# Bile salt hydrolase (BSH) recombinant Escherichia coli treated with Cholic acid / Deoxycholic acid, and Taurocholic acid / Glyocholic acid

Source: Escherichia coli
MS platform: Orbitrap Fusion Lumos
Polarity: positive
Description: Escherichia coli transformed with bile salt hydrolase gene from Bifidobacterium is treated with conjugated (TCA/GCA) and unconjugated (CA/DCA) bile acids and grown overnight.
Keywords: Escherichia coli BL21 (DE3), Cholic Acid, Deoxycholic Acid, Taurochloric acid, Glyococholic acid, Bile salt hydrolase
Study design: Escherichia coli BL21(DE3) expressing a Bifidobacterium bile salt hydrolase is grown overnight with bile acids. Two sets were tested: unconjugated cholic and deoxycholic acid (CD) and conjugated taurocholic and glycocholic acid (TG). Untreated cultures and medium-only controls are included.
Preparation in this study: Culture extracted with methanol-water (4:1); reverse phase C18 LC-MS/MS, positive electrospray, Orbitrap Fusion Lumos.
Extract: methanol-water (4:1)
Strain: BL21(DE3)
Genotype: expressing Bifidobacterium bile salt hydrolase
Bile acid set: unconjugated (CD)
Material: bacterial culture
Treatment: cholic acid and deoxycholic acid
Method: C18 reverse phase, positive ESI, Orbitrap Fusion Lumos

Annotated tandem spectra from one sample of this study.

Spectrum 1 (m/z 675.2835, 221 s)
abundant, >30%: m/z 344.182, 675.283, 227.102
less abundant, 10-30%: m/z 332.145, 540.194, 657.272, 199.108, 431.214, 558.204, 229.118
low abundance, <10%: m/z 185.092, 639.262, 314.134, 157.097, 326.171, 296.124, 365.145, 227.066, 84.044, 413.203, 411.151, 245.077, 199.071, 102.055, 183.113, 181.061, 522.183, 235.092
C27H43N6O14+; most likely C27H42N6O14 as [M+H]+. No structure assigned. Likely class: Polypeptides. (p = 0.99).
Assigned peaks: 84.044 C4H6NO+; 102.055 C4H8NO2+; 157.097 C7H13N2O2+; 181.061 C8H9N2O3+; 183.113 C9H15N2O2+; 185.092 C8H13N2O3+; 199.071 C8H11N2O4+; 199.108 C9H15N2O3+; 227.066 C9H11N2O5+; 227.102 C10H15N2O4+; 229.118 C10H17N2O4+; 235.092 C8H15N2O6+; 245.077 C9H13N2O6+; 296.124 C13H18N3O5+; 314.134 C13H20N3O6+; 326.171 C15H24N3O5+; 332.145 C13H22N3O7+; 344.182 C15H26N3O6+; 365.145 C16H21N4O6+; 411.151 C17H23N4O8+; 413.203 C18H29N4O7+; 431.214 C18H31N4O8+; 540.194 C22H30N5O11+; 558.204 C22H32N5O12+; 639.262 C27H39N6O12+; 657.272 C27H41N6O13+; 675.283 C27H43N6O14+ (precursor)

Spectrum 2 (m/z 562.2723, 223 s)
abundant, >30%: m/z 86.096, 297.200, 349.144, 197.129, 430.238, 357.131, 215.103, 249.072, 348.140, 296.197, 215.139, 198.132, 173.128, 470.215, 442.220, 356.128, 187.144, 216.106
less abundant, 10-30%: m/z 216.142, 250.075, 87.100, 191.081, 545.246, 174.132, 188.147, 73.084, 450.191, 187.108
C23H40N5O11+; most likely C23H39N5O11 as [M+H]+. No structure assigned. Likely class: Carboxylic acids and derivatives. (p = 0.97).
Assigned peaks: 86.096 C5H12N+; 173.128 C8H17N2O2+; 187.108 C8H15N2O3+; 187.144 C9H19N2O2+; 191.081 C10H11N2O2+; 197.129 C10H17N2O2+; 215.103 C9H15N2O4+; 215.139 C10H19N2O3+; 249.072 C8H13N2O7+; 296.197 C15H26N3O3+; 348.140 C13H22N3O8+; 430.238 C16H36N3O10+; 545.246 C23H37N4O11+

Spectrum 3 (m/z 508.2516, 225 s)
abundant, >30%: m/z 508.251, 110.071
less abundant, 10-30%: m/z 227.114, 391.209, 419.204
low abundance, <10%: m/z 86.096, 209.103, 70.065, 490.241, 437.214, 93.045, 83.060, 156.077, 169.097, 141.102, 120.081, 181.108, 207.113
C22H34N7O7+; most likely C22H33N7O7 as [M+H]+. No structure assigned. Likely class: Polypeptides. (p = 0.95).
Possible structures for C22H33N7O7 [M+H]+ (probability): CCC(C)C(NC(=O)CNC(=O)C1CCC(=O)N1)C(=O)NC(Cc1cnc[nH]1)C(=O)NC(C)C(=O)O (in silico), p=21%; other, p=79%
Assigned peaks: 70.065 C4H8N+; 86.096 C5H12N+; 110.071 C5H8N3+; 209.103 C9H13N4O2+; 227.114 C9H15N4O3+; 391.209 C18H27N6O4+; 419.204 C19H27N6O5+; 437.214 C19H29N6O6+; 490.241 C22H32N7O6+; 508.251 C22H34N7O7+ (precursor)

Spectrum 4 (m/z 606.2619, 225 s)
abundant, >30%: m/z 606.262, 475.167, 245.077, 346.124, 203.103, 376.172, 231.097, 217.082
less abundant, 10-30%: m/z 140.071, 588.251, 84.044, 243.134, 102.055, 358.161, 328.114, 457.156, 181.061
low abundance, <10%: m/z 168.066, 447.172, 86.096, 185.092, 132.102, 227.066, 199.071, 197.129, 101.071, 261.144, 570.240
C24H40N5O13+; most likely C24H39N5O13 as [M+H]+. No structure assigned. (p = 0.96).
Assigned peaks: 84.044 C4H6NO+; 86.096 C5H12N+; 101.071 C4H9N2O+; 102.055 C4H8NO2+; 132.102 C6H14NO2+; 140.071 C7H10NO2+; 168.066 C8H10NO3+; 181.061 C8H9N2O3+; 185.092 C8H13N2O3+; 197.129 C10H17N2O2+; 199.071 C8H11N2O4+; 203.103 C8H15N2O4+; 217.082 C8H13N2O5+; 227.066 C9H11N2O5+; 231.097 C9H15N2O5+; 243.134 C11H19N2O4+; 245.077 C9H13N2O6+; 261.144 C11H21N2O5+; 328.114 C13H18N3O7+; 346.124 C13H20N3O8+; 358.161 C15H24N3O7+; 376.172 C15H26N3O8+; 447.172 C17H27N4O10+; 457.156 C18H25N4O10+; 475.167 C18H27N4O11+; 570.240 C24H36N5O11+; 588.251 C24H38N5O12+; 606.262 C24H40N5O13+ (precursor)

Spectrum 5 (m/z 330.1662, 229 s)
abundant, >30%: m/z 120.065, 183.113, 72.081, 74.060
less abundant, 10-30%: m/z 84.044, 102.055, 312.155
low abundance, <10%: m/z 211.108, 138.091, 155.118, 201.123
Composition C14H24N3O6+; not identified further. (p = 1.00).
Assigned peaks: 72.081 C4H10N+; 74.060 C3H8NO+; 84.044 C4H6NO+; 102.055 C4H8NO2+; 120.065 C4H10NO3+; 138.091 C8H12NO+; 155.118 C8H15N2O+; 183.113 C9H15N2O2+; 211.108 C10H15N2O3+; 312.155 C14H22N3O5+

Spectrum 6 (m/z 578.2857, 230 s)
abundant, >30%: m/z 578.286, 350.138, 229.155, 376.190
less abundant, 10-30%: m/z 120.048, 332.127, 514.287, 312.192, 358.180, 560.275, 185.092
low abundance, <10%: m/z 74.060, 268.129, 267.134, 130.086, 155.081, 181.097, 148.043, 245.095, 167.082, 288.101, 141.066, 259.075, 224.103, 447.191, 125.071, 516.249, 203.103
C24H44N5O9S+; most likely C24H43N5O9S as [M+H]+. No structure assigned. (p = 0.97).
Assigned peaks: 74.060 C3H8NO+; 120.048 C4H10NOS+; 125.071 C6H9N2O+; 130.086 C6H12NO2+; 141.066 C6H9N2O2+; 148.043 C5H10NO2S+; 155.081 C7H11N2O2+; 167.082 C8H11N2O2+; 181.097 C9H13N2O2+; 185.092 C8H13N2O3+; 203.103 C8H15N2O4+; 224.103 C10H14N3O3+; 229.155 C11H21N2O3+; 267.134 C13H19N2O4+; 268.129 C12H18N3O4+; 312.192 C15H26N3O4+; 332.127 C13H22N3O5S+; 350.138 C13H24N3O6S+; 358.180 C16H28N3O4S+; 376.190 C16H30N3O5S+; 447.191 C18H31N4O7S+; 514.287 C23H40N5O8+; 516.249 C22H38N5O7S+; 560.275 C24H42N5O8S+; 578.286 C24H44N5O9S+ (precursor)

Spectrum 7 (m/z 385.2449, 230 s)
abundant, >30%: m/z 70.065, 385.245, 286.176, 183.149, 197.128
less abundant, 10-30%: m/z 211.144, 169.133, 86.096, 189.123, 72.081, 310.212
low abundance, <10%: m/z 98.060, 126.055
C18H33N4O5+; most likely C18H32N4O5 as [M+H]+. No structure assigned. Likely class: Polypeptides. (p = 1.00).
Possible structures for C18H32N4O5 [M+H]+ (probability): CC(C)CC(NC(=O)C1CCCN1C(=O)C(N)C(C)C)C(=O)NCC(=O)O (in silico), p=14%; CCC(C)C(NC(=O)C1CCCN1C(=O)C(N)C(C)C)C(=O)NCC(=O)O (in silico), p=5%; other, p=81%
Assigned peaks: 70.065 C4H8N+; 72.081 C4H10N+; 86.096 C5H12N+; 98.060 C5H8NO+; 169.133 C9H17N2O+; 183.149 C10H19N2O+; 189.123 C8H17N2O3+; 197.128 C10H17N2O2+; 211.144 C11H19N2O2+; 286.176 C13H24N3O4+; 310.212 C16H28N3O3+; 385.245 C18H33N4O5+ (precursor)

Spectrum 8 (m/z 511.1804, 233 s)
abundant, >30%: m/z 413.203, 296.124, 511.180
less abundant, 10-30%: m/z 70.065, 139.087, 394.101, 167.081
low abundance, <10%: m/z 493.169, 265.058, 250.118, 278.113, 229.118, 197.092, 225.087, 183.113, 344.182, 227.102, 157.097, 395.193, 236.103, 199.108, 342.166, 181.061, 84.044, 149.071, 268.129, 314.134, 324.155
C18H32N4O11P+; most likely C18H31N4O11P as [M+H]+. No structure assigned. (p = 0.99).
Possible structures for C18H31N4O11P [M+H]+ (probability): CC(C)C(NC(=O)C(CCC(=O)O)NC(=O)C1CCCN1C(=O)C(N)COP(=O)(O)O)C(=O)O (in silico), p=18%; other, p=82%
Assigned peaks: 70.065 C4H8N+; 139.087 C7H11N2O+; 167.081 C8H11N2O2+; 183.113 C9H15N2O2+; 197.092 C9H13N2O3+; 225.087 C10H13N2O4+; 227.102 C10H15N2O4+; 229.118 C10H17N2O4+; 250.118 C12H16N3O3+; 265.058 C8H14N2O6P+; 278.113 C13H16N3O4+; 296.124 C13H18N3O5+; 344.182 C15H26N3O6+; 394.101 C13H21N3O9P+; 413.203 C18H29N4O7+; 493.169 C18H30N4O10P+; 511.180 C18H32N4O11P+ (precursor)

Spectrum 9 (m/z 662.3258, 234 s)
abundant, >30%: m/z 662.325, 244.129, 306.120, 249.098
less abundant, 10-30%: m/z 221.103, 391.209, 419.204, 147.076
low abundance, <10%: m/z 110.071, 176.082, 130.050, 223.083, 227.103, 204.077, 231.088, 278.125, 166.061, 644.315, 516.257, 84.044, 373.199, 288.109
C29H44N9O9+; most likely C29H43N9O9 as [M+H]+. No structure assigned. Likely class: Polypeptides. (p = 0.96).
Possible structures for C29H43N9O9 [M+H]+ (probability): CC(C)CC(NC(=O)CNC(=O)C(Cc1cnc[nH]1)NC(=O)C1CCC(=O)N1)C(=O)N1CCCC1C(=O)NC(CCC(N)=O)C(=O)O (in silico), p=12%; CCC(C)C(NC(=O)CNC(=O)C(Cc1cnc[nH]1)NC(=O)C1CCC(=O)N1)C(=O)N1CCCC1C(=O)NC(CCC(N)=O)C(=O)O (in silico), p=9%; other, p=79%
Assigned peaks: 110.071 C5H8N3+; 130.050 C5H8NO3+; 147.076 C5H11N2O3+; 176.082 C9H10N3O+; 221.103 C10H13N4O2+; 223.083 C9H11N4O3+; 227.103 C10H15N2O4+; 244.129 C10H18N3O4+; 249.098 C11H13N4O3+; 306.120 C13H16N5O4+; 391.209 C18H27N6O4+; 419.204 C19H27N6O5+; 662.325 C29H44N9O9+ (precursor)

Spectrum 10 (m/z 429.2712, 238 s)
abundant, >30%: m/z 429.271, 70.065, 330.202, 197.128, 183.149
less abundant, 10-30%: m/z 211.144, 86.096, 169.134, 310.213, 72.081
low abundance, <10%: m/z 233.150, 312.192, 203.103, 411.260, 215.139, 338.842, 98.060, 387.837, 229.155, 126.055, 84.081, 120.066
Composition C20H37N4O6+; not identified further. Likely class: Polypeptides. (p = 0.99).
Assigned peaks: 70.065 C4H8N+; 72.081 C4H10N+; 86.096 C5H12N+; 98.060 C5H8NO+; 169.134 C9H17N2O+; 183.149 C10H19N2O+; 197.128 C10H17N2O2+; 203.103 C8H15N2O4+; 211.144 C11H19N2O2+; 215.139 C10H19N2O3+; 233.150 C10H21N2O4+; 310.213 C16H28N3O3+; 312.192 C15H26N3O4+; 330.202 C15H28N3O5+; 411.260 C20H35N4O5+; 429.271 C20H37N4O6+ (precursor)

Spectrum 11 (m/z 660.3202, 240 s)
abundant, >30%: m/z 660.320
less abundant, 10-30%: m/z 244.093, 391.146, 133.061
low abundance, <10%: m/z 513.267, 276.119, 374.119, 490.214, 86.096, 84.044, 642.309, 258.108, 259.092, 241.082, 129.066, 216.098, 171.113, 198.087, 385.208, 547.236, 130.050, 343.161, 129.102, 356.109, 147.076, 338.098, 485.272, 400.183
C27H46N7O12+; most likely C27H45N7O12 as [M+H]+. No structure assigned. Likely class: Polypeptides. (p = 0.99).
Assigned peaks: 84.044 C4H6NO+; 86.096 C5H12N+; 129.066 C5H9N2O2+; 129.102 C6H13N2O+; 130.050 C5H8NO3+; 133.061 C4H9N2O3+; 147.076 C5H11N2O3+; 171.113 C8H15N2O2+; 198.087 C8H12N3O3+; 216.098 C8H14N3O4+; 241.082 C10H13N2O5+; 244.093 C9H14N3O5+; 258.108 C10H16N3O5+; 259.092 C10H15N2O6+; 276.119 C10H18N3O6+; 338.098 C14H16N3O7+; 343.161 C14H23N4O6+; 356.109 C14H18N3O8+; 374.119 C14H20N3O9+; 385.208 C17H29N4O6+; 391.146 C14H23N4O9+; 400.183 C16H26N5O7+; 485.272 C21H37N6O7+; 490.214 C19H32N5O10+; 513.267 C22H37N6O8+; 547.236 C21H35N6O11+; 642.309 C27H44N7O11+; 660.320 C27H46N7O12+ (precursor)

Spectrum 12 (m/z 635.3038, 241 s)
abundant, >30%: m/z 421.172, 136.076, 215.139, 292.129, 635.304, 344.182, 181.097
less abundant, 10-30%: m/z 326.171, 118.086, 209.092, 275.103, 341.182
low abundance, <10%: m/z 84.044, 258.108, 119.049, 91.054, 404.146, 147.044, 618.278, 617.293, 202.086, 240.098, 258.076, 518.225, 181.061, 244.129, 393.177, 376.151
C29H43N6O10+; most likely C29H42N6O10 as [M+H]+. No structure assigned. (p = 1.00).
Possible structures for C29H42N6O10 [M+H]+ (probability): CC(C)C(NC(=O)C1CCCN1C(=O)C(CCC(=O)O)NC(=O)C(CCC(N)=O)NC(=O)C(N)Cc1ccc(O)cc1)C(=O)O (in silico), p=23%; other, p=77%
Assigned peaks: 84.044 C4H6NO+; 91.054 C7H7+; 118.086 C5H12NO2+; 119.049 C8H7O+; 136.076 C8H10NO+; 147.044 C9H7O2+; 181.097 C9H13N2O2+; 209.092 C10H13N2O3+; 215.139 C10H19N2O3+; 258.108 C10H16N3O5+; 275.103 C14H15N2O4+; 292.129 C14H18N3O4+; 326.171 C15H24N3O5+; 341.182 C15H25N4O5+; 344.182 C15H26N3O6+; 404.146 C19H22N3O7+; 421.172 C19H25N4O7+; 617.293 C29H41N6O9+; 618.278 C29H40N5O10+; 635.304 C29H43N6O10+ (precursor)

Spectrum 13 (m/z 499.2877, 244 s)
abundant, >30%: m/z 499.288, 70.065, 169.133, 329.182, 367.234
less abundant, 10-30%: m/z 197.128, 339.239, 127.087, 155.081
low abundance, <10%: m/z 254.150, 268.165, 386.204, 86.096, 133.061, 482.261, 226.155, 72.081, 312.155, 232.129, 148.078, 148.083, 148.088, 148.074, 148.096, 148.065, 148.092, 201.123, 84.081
C22H39N6O7+; most likely C22H38N6O7 as [M+H]+. No structure assigned. Likely class: Polypeptides. (p = 0.99).
Assigned peaks: 70.065 C4H8N+; 72.081 C4H10N+; 86.096 C5H12N+; 127.087 C6H11N2O+; 133.061 C4H9N2O3+; 155.081 C7H11N2O2+; 169.133 C9H17N2O+; 197.128 C10H17N2O2+; 226.155 C11H20N3O2+; 232.129 C9H18N3O4+; 254.150 C12H20N3O3+; 268.165 C13H22N3O3+; 312.155 C14H22N3O5+; 329.182 C14H25N4O5+; 339.239 C17H31N4O3+; 367.234 C18H31N4O4+; 386.204 C16H28N5O6+; 482.261 C22H36N5O7+; 499.288 C22H39N6O7+ (precursor)

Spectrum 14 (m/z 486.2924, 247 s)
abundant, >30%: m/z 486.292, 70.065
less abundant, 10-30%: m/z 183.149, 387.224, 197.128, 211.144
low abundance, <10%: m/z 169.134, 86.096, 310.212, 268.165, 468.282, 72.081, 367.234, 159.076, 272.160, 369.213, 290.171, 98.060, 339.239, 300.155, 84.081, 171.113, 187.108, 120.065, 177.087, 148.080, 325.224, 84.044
C22H40N5O7+; most likely C22H39N5O7 as [M+H]+. No structure assigned. Likely class: Polypeptides. (p = 0.99).
Possible structures for C22H39N5O7 [M+H]+ (probability): CC(C)CC(NC(=O)C1CCCN1C(=O)C(N)C(C)C)C(=O)NCC(=O)NC(C(=O)O)C(C)O (in silico), p=12%; other, p=88%
Assigned peaks: 70.065 C4H8N+; 72.081 C4H10N+; 86.096 C5H12N+; 98.060 C5H8NO+; 159.076 C6H11N2O3+; 169.134 C9H17N2O+; 183.149 C10H19N2O+; 197.128 C10H17N2O2+; 211.144 C11H19N2O2+; 268.165 C13H22N3O3+; 272.160 C12H22N3O4+; 290.171 C12H24N3O5+; 310.212 C16H28N3O3+; 339.239 C17H31N4O3+; 367.234 C18H31N4O4+; 369.213 C17H29N4O5+; 387.224 C17H31N4O6+; 468.282 C22H38N5O6+; 486.292 C22H40N5O7+ (precursor)

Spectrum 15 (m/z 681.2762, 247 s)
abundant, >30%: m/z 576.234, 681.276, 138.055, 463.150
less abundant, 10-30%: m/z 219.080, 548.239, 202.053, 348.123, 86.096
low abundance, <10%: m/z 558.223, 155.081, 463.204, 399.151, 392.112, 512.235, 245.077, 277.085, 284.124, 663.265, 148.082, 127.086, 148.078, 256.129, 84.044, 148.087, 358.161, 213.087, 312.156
C33H36F3N8O5+ fits the precursor and fragments; [M+H]+ of C33H35F3N8O5. Structure not assigned.
Assigned peaks: 84.044 C4H6NO+; 86.096 C5H12N+; 127.086 C6H11N2O+; 138.055 C7H8NO2+; 155.081 C7H11N2O2+; 663.265 C33H34F3N8O4+; 681.276 C33H36F3N8O5+ (precursor)

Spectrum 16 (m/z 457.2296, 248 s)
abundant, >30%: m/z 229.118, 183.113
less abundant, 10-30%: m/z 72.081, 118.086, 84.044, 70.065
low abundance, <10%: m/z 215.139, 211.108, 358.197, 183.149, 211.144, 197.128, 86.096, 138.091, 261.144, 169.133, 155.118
Composition C20H33N4O8+; not identified further. (p = 0.92).
Assigned peaks: 70.065 C4H8N+; 72.081 C4H10N+; 84.044 C4H6NO+; 118.086 C5H12NO2+; 183.113 C9H15N2O2+; 183.149 C10H19N2O+; 211.108 C10H15N2O3+; 215.139 C10H19N2O3+; 229.118 C10H17N2O4+; 358.197 C16H28N3O6+

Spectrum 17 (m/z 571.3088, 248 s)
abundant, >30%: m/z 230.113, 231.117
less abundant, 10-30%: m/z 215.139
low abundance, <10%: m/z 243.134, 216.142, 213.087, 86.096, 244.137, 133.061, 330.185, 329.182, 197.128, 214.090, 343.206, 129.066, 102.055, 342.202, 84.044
C25H43N6O9+; most likely C25H42N6O9 as [M+H]+. No structure assigned. Likely class: Polypeptides. (p = 0.97).
Possible structures for C25H42N6O9 [M+H]+ (probability): CCC(C)C(NC(=O)C(N)CCC(=O)O)C(=O)NC(C(=O)N1CCCC1C(=O)NC(CC(N)=O)C(=O)O)C(C)C, p=49%; other, p=51%
Assigned peaks: 86.096 C5H12N+; 133.061 C4H9N2O3+; 213.087 C9H13N2O4+; 215.139 C10H19N2O3+; 230.113 C9H16N3O4+; 243.134 C11H19N2O4+; 329.182 C14H25N4O5+

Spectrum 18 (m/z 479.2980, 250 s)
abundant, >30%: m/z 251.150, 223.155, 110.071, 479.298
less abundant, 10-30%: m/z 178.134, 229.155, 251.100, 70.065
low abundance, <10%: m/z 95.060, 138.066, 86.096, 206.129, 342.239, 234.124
Composition C23H39N6O5+; not identified further. Likely class: Polypeptides. (p = 0.94).
Assigned peaks: 70.065 C4H8N+; 95.060 C5H7N2+; 110.071 C5H8N3+; 138.066 C6H8N3O+; 178.134 C10H16N3+; 223.155 C11H19N4O+; 229.155 C11H21N2O3+; 251.100 C10H13N5O3+•; 251.150 C12H19N4O2+; 479.298 C23H39N6O5+ (precursor)

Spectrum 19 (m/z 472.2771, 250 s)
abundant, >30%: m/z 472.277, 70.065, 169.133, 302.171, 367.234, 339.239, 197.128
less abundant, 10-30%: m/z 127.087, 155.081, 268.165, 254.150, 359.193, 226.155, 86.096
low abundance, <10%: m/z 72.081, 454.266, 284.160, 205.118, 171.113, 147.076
C21H38N5O7+; most likely C21H37N5O7 as [M+H]+. No structure assigned. Likely class: Polypeptides. (p = 0.94).
Possible structures for C21H37N5O7 [M+H]+ (probability): CC(C)CC(N)C(=O)NCC(=O)N1CCCC1C(=O)NC(C(=O)NC(CO)C(=O)O)C(C)C (in silico), p=5%; CCC(C)C(N)C(=O)NCC(=O)N1CCCC1C(=O)NC(C(=O)NC(CO)C(=O)O)C(C)C (in silico), p=5%; other, p=90%
Assigned peaks: 70.065 C4H8N+; 72.081 C4H10N+; 86.096 C5H12N+; 127.087 C6H11N2O+; 155.081 C7H11N2O2+; 169.133 C9H17N2O+; 171.113 C8H15N2O2+; 197.128 C10H17N2O2+; 205.118 C8H17N2O4+; 226.155 C11H20N3O2+; 254.150 C12H20N3O3+; 268.165 C13H22N3O3+; 284.160 C13H22N3O4+; 302.171 C13H24N3O5+; 339.239 C17H31N4O3+; 359.193 C15H27N4O6+; 367.234 C18H31N4O4+; 454.266 C21H36N5O6+; 472.277 C21H38N5O7+ (precursor)

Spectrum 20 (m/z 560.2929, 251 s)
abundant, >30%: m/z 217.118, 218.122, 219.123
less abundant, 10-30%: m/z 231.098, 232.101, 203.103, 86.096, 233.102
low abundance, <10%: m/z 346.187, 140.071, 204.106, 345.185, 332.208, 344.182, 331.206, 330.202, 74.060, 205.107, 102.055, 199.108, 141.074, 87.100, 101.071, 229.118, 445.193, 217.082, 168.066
C24H42N5O10+; most likely C24H41N5O10 as [M+H]+. No structure assigned. Likely class: Polypeptides. (p = 0.94).
Possible structures for C24H41N5O10 [M+H]+ (probability): CCC(C)C(NC(=O)C(CCC(=O)O)NC(=O)C(N)C(C)O)C(=O)N1CCCC1C(=O)NC(C(=O)O)C(C)O (in silico), p=12%; CC(C)CC(NC(=O)C(CCC(=O)O)NC(=O)C(N)C(C)O)C(=O)N1CCCC1C(=O)NC(C(=O)O)C(C)O (in silico), p=7%; other, p=81%
Assigned peaks: 86.096 C5H12N+; 140.071 C7H10NO2+; 203.103 C8H15N2O4+; 217.118 C9H17N2O4+; 231.098 C9H15N2O5+; 332.208 C17H26N5O2+; 344.182 C15H26N3O6+
